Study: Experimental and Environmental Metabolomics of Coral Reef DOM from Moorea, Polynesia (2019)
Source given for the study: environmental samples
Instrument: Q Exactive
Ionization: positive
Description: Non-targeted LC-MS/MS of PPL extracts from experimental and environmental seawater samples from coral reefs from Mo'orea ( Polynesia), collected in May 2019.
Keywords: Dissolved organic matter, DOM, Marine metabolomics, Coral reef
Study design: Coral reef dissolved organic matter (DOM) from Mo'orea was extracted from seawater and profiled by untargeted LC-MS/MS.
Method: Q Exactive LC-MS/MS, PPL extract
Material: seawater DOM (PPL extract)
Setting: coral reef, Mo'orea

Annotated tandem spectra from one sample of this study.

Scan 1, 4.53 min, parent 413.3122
100.1121   278 (C6H14N+); 142.1227   544 (C8H16NO+); 170.1176   879 (C9H16NO2+); 182.1540   217 (C11H20NO+); 210.1489   999 (C12H20NO2+); 244.2020   266 (C12H26N3O2+); 269.2224   224 (C15H29N2O2+); 337.2122   196; 396.2858   354 (C21H38N3O4+ (loss of NH3)); 413.3123   713 (C21H41N4O4+ precursor)
Assignment: Likely formula C21H40N4O4 ([M+H]+, ion C21H41N4O4+). (p = 0.96)

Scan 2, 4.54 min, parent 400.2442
100.1120   301 (C6H14N+); 114.0913   999 (C6H12NO+); 142.1226   642 (C8H16NO+); 159.1492   109 (C8H19N2O+); 182.1539   144 (C11H20NO+); 210.1488   609 (C12H20NO2+); 228.1594   154 (C12H22NO3+); 242.1386   101 (C12H20NO4+); 269.1859   462 (C14H25N2O3+); 337.2121   96 (C18H29N2O4+ (loss of CH5NO2))
Assignment: Ion formula probably C19H34N3O6+. Another ion of the same compound would help confirm this. (p = 0.74)

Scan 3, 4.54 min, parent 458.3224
86.0965   335 (C5H12N+); 100.1120   249 (C6H14N+); 128.0706   197; 182.1539   250 (C11H20NO+); 196.1332   393 (C11H18NO2+); 210.1489   999 (C12H20NO2+); 214.1437   418 (C11H20NO3+); 228.1595   200 (C12H22NO3+); 440.3133   478 (C23H42N3O5+ (loss of H2O)); 458.3236   567 (C23H44N3O6+ precursor)
Assignment: Likely formula C23H43N3O6 ([M+H]+, ion C23H44N3O6+). (p = 0.90)

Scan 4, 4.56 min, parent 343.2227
85.0649   80 (C5H9O+); 100.0757   59 (C5H10NO+); 111.0441   36; 114.0914   999 (C6H12NO+); 128.0706   127; 132.1019   26; 214.1437   45 (C11H20NO3+); 224.1282   47 (C12H18NO3+); 242.1387   250 (C12H20NO4+); 259.1653   306 (C12H23N2O4+ (loss of C5H8O))
Assignment: Likely formula C17H30N2O5 ([M+H]+, ion C17H31N2O5+). (p = 0.97)

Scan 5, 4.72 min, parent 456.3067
84.0809   253 (C5H10N+); 85.0649   245 (C5H9O+); 100.1121   175 (C6H14N+); 128.0706   140; 182.1540   215 (C11H20NO+); 210.1490   999 (C12H20NO2+); 212.1284   165 (C11H18NO3+); 228.1597   257 (C12H22NO3+); 337.2122   433 (C18H29N2O4+); 355.2228   553 (C18H31N2O5+)
Assignment: Likely formula C23H41N3O6 ([M+H]+, ion C23H42N3O6+). (p = 0.84)

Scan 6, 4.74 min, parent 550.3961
100.1121   162 (C6H14N+); 110.0601   602 (C6H8NO+); 180.1384   999 (C11H18NO+); 182.1540   187 (C11H20NO+); 210.1490   825 (C12H20NO2+); 307.2018   357 (C17H27N2O3+); 337.2122   173 (C18H29N2O4+); 423.3332   157 (C23H43N4O3+); 533.3698   268 (C29H49N4O5+ (loss of NH3)); 550.3965   717 (C29H52N5O5+ precursor)
Assignment: The ion is C29H52N5O5+. (p = 0.95)

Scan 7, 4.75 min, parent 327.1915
83.0857   285 (C6H11+); 89.0598   97 (C4H9O2+); 100.0393   856 (C4H6NO2+); 114.0914   61 (C6H12NO+); 182.1177   999 (C10H16NO2+); 199.1441   268 (C10H19N2O2+); 226.1440   72 (C12H20NO3+); 281.1861   385 (C15H25N2O3+ (loss of CH2O2)); 309.1810   873 (C16H25N2O4+ (loss of H2O)); 327.1923   110 (C16H27N2O5+ precursor)
Assignment: The ion is C16H27N2O5+. (p = 0.99)

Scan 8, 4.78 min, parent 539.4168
100.1121   142 (C6H14N+); 128.0707   21; 168.1748   178 (C11H22N+); 182.1540   39 (C11H20NO+); 209.1650   49 (C12H21N2O+); 210.1490   164 (C12H20NO2+); 228.1596   24 (C12H22NO3+); 295.2381   22 (C17H31N2O2+); 471.3548   23 (C24H47N4O5+ (loss of C5H8)); 539.4171   999 (C29H55N4O5+ precursor)
Assignment: The ion is C29H55N4O5+. (p = 0.96)

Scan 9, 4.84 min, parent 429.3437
88.1121   41 (C5H14N+); 100.0756   30; 111.0440   21; 128.0705   55; 170.1539   317 (C10H20NO+); 198.1487   999 (C11H20NO2+); 215.1754   396 (C11H23N2O2+)
Assignment: The ion is C22H45N4O4+. (p = 1.00).
Structure candidates for C11H22N2O2 [2M+H]+, most likely first: N'-pentylhexanediamide, CCCCCNC(=O)CCCCC(N)=O 0.30; N'-(3-methylbutyl)hexanediamide, CC(C)CCNC(=O)CCCCC(N)=O 0.05; none of these 0.65

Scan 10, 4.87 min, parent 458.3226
111.0441   179 (C6H7O2+); 128.0707   317; 182.1541   234 (C11H20NO+); 196.1333   642 (C11H18NO2+); 210.1490   999 (C12H20NO2+); 214.1440   186 (C11H20NO3+); 228.1596   221 (C12H22NO3+); 337.2123   238; 440.3123   979 (C23H42N3O5+ (loss of H2O)); 458.3232   417 (C23H44N3O6+ precursor)
Assignment: Likely formula C23H43N3O6 ([M+H]+, ion C23H44N3O6+). (p = 0.88)

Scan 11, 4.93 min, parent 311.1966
84.0445   31; 96.0444   642 (C5H6NO+); 98.0964   63 (C6H12N+); 138.1277   32; 166.1227   999 (C10H16NO+); 183.1492   116 (C10H19N2O+); 293.1859   342 (C16H25N2O3+ (loss of H2O)); 311.1969   92 (C16H27N2O4+ precursor)
Assignment: The ion is C16H27N2O4+. (p = 0.91)

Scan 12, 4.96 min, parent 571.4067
100.1121   313 (C6H14N+); 114.0914   999 (C6H12NO+); 196.1332   347 (C11H18NO2+); 209.1649   272 (C12H21N2O+); 210.1489   928 (C12H20NO2+); 214.1438   295 (C11H20NO3+); 330.2752   299 (C17H36N3O3+); 358.2701   327 (C18H36N3O4+); 553.4011   244; 571.4081   913 (C29H55N4O7+ precursor)
Assignment: Likely formula C29H54N4O7 ([M+H]+, ion C29H55N4O7+). (p = 0.95)

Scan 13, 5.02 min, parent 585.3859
100.0757   614 (C5H10NO+); 100.1121   242 (C6H14N+); 114.0914   756 (C6H12NO+); 182.1540   200 (C11H20NO+); 209.1650   210 (C12H21N2O+); 210.1490   999 (C12H20NO2+); 337.2118   273 (C18H29N2O4+); 344.2546   217 (C17H34N3O4+); 358.2702   207 (C18H36N3O4+); 585.3873   809 (C29H53N4O8+ precursor)
Assignment: Likely formula C29H52N4O8 ([M+H]+, ion C29H53N4O8+). Class: Fatty Acyls. (p = 0.90)

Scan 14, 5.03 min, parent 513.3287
100.1121   237 (C6H14N+); 114.0914   610 (C6H12NO+); 142.1227   282 (C8H16NO+); 182.1540   213 (C11H20NO+); 210.1490   999 (C12H20NO2+); 228.1596   167 (C12H22NO3+); 269.1861   161 (C14H25N2O3+); 337.2124   225 (C18H29N2O4+); 495.3580   129; 513.3356   141
Assignment: Likely formula C25H44N4O7 ([M+H]+, ion C25H45N4O7+). (p = 0.94)

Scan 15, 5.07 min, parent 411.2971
98.0965   527 (C6H12N+); 100.1121   229 (C6H14N+); 111.0441   138 (C6H7O2+); 128.0706   225; 182.1540   312 (C11H20NO+); 209.1650   111 (C12H21N2O+); 210.1489   999 (C12H20NO2+); 227.1755   152 (C12H23N2O2+); 337.2119   226 (C18H29N2O4+ (loss of C3H10N2)); 354.2389   215 (C18H32N3O4+ (loss of C3H7N))
Assignment: Ion C21H39N4O4+; neutral C21H38N4O4, RDBE 5; structure open.

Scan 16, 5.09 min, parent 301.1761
96.0808   390 (C6H10N+); 114.0914   999 (C6H12NO+); 129.0910   246 (C7H13O2+); 142.1227   87 (C8H16NO+); 156.1021   74 (C8H14NO2+); 178.1227   96 (C11H16NO+); 206.1176   312 (C12H16NO2+ (loss of C2H9NO3)); 224.1283   477 (C12H18NO3+ (loss of C2H7NO2)); 228.1596   228 (C12H22NO3+ (loss of C2H3NO2)); 256.1544   438 (C13H22NO4+ (loss of CH3NO))
Assignment: The ion is C14H25N2O5+. (p = 0.96)

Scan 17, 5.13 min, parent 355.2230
98.0965   795 (C6H12N+); 100.0757   279 (C5H10NO+); 100.1121   264 (C6H14N+); 111.0441   266 (C6H7O2+); 114.0914   918 (C6H12NO+); 128.0706   446; 147.1168   920 (C11H15+); 182.1540   379 (C11H20NO+); 210.1489   999 (C12H20NO2+); 337.2117   244 (C18H29N2O4+ (loss of H2O))
Assignment: The ion is C18H31N2O5+. (p = 0.92)

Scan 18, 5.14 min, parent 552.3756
100.0393   345 (C4H6NO2+); 100.1121   230 (C6H14N+); 110.0601   206 (C6H8NO+); 180.1383   225 (C11H18NO+); 182.1177   520 (C10H16NO2+); 182.1537   233 (C11H20NO+); 210.1489   999 (C12H20NO2+); 309.1810   373 (C16H25N2O4+); 535.3489   245 (C28H47N4O6+ (loss of NH3)); 552.3776   699 (C28H50N5O6+ precursor)
Assignment: Likely formula C28H49N5O6 ([M+H]+, ion C28H50N5O6+). (p = 0.95)

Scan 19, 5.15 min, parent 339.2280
82.0653   106 (C5H8N+); 98.0964   76 (C6H12N+); 110.0601   727 (C6H8NO+); 111.0440   57 (C6H7O2+); 115.0753   26; 138.1277   33; 180.1383   999 (C11H18NO+); 197.1648   190 (C11H21N2O+); 307.2017   440 (C17H27N2O3+ (loss of CH4O)); 339.2281   213 (C18H31N2O4+ precursor)
Assignment: Likely formula C18H30N2O4 ([M+H]+, ion C18H31N2O4+). (p = 0.87)

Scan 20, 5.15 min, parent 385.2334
96.0808   355 (C6H10N+); 112.0757   349 (C6H10NO+); 114.0914   770 (C6H12NO+); 129.0910   285 (C7H13O2+); 206.1177   316 (C12H16NO2+); 222.1126   224 (C12H16NO3+); 224.1283   483 (C12H18NO3+); 240.1232   999 (C12H18NO4+); 256.1545   558 (C13H22NO4+); 385.2339   759 (C19H33N2O6+ precursor)
Assignment: Likely formula C19H32N2O6 ([M+H]+, ion C19H33N2O6+). (p = 0.85)

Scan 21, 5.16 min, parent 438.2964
84.0809   96 (C5H10N+); 100.1121   99 (C6H14N+); 114.0914   83 (C6H12NO+); 128.0706   122; 180.1384   73 (C11H18NO+); 182.1540   243 (C11H20NO+); 210.1489   999 (C12H20NO2+); 228.1596   238 (C12H22NO3+); 337.2122   353 (C18H29N2O4+); 355.2224   382 (C18H31N2O5+ (loss of C5H9N))
Assignment: The ion is C23H40N3O5+. (p = 0.95)

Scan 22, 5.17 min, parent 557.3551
83.0857   135 (C6H11+); 100.0393   357 (C4H6NO2+); 100.1121   202 (C6H14N+); 182.1177   999 (C10H16NO2+); 199.1439   159 (C10H19N2O2+); 210.1490   319 (C12H20NO2+); 214.1440   177 (C11H20NO3+); 309.1812   388 (C16H25N2O4+); 539.3438   300 (C27H47N4O7+ (loss of H2O)); 557.3549   258 (C27H49N4O8+ precursor)
Assignment: Likely formula C27H48N4O8 ([M+H]+, ion C27H49N4O8+). Class: Fatty Acyls. (p = 0.99).
Structure candidates for C27H48N4O8 [M+H]+, most likely first: COC(=O)CCC(=O)NCCCCCCNC(=O)CCCCC(=O)NCCCCCCNC(=O)CCC(=O)O (in silico) 0.10; none of these 0.90

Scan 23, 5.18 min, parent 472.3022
86.0602   604 (C4H8NO+); 100.1121   250 (C6H14N+); 114.0914   229 (C6H12NO+); 182.1540   231 (C11H20NO+); 210.1490   999 (C12H20NO2+); 228.1597   145 (C12H22NO3+); 259.2018   227 (C13H27N2O3+); 337.2124   226 (C18H29N2O4+); 369.2387   175 (C19H33N2O5+); 472.3025   374 (C23H42N3O7+ precursor)
Assignment: Likely formula C23H41N3O7 ([M+H]+, ion C23H42N3O7+). Class: Carboxylic acids and derivatives. (p = 0.95)

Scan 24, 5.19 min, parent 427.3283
100.1121   236 (C6H14N+); 156.1384   451 (C9H18NO+); 182.1541   231 (C11H20NO+); 184.1333   997 (C10H18NO2+); 210.1490   999 (C12H20NO2+); 244.2021   285 (C12H26N3O2+); 283.2381   229 (C16H31N2O2+); 337.2122   210; 410.3016   392 (C22H40N3O4+ (loss of NH3)); 427.3283   615 (C22H43N4O4+ precursor)
Assignment: Likely formula C22H42N4O4 ([M+H]+, ion C22H43N4O4+). (p = 0.97)

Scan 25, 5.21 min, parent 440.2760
83.0856   129 (C6H11+); 100.0393   366 (C4H6NO2+); 100.1121   65 (C6H14N+); 114.0914   999 (C6H12NO+); 182.1176   462 (C10H16NO2+); 199.1440   136 (C10H19N2O2+); 242.1388   98 (C12H20NO4+); 281.1859   95 (C15H25N2O3+); 309.1809   454 (C16H25N2O4+); 440.2758   282 (C22H38N3O6+ precursor)
Assignment: The ion is C22H38N3O6+. Another ion of the same compound would help confirm this. (p = 0.96)

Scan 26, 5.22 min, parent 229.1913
86.0602   127 (C4H8NO+); 88.1122   450 (C5H14N+); 114.0550   150 (C5H8NO2+); 114.0914   658 (C6H12NO+); 142.0863   999 (C7H12NO2+ (loss of C5H13N)); 156.1384   492 (C9H18NO+ (loss of C3H7NO)); 170.1540   535 (C10H20NO+ (loss of C2H5NO)); 184.1333   728 (C10H18NO2+ (loss of C2H7N)); 198.1488   982 (C11H20NO2+ (loss of CH5N)); 229.1910   206 (C12H25N2O2+ precursor)
Assignment: The ion is C12H25N2O2+. (p = 1.00)

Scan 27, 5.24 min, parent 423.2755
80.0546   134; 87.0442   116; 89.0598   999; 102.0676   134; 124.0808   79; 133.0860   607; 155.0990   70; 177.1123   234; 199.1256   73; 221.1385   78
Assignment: No confident match or formula.

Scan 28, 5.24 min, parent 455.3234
96.0808   938 (C6H10N+); 97.0648   452 (C6H9O+); 128.0706   231; 170.1540   349 (C10H20NO+); 198.1489   999 (C11H20NO2+); 210.1491   275 (C12H20NO2+); 215.1756   301 (C11H23N2O2+); 224.1283   274 (C12H18NO3+); 240.1707   393 (C12H22N3O2+); 310.2490   322 (C17H32N3O2+)
Assignment: Ion formula probably C23H43N4O5+. (p = 0.72)

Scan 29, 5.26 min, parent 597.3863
98.0965   739 (C6H12N+); 114.0914   565 (C6H12NO+); 182.1541   211 (C11H20NO+); 210.1490   999 (C12H20NO2+); 226.1440   434 (C12H20NO3+); 228.1597   197 (C12H22NO3+); 242.1388   246 (C12H20NO4+); 337.2120   241 (C18H29N2O4+); 355.2205   175; 597.3836   268 (C30H53N4O8+ precursor)
Assignment: Level 4: C30H52N4O8 | [M+H]+.

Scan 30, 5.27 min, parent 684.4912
100.1121   279 (C6H14N+); 182.1541   221 (C11H20NO+); 196.1334   175 (C11H18NO2+); 209.1650   233 (C12H21N2O+); 210.1491   999 (C12H20NO2+); 228.1597   183 (C12H22NO3+); 337.2125   161 (C18H29N2O4+); 471.3546   170 (C24H47N4O5+); 666.4810   277 (C35H64N5O7+ (loss of H2O)); 684.4915   684 (C35H66N5O8+ precursor)
Assignment: Ion formula probably C35H66N5O8+. (p = 0.55)
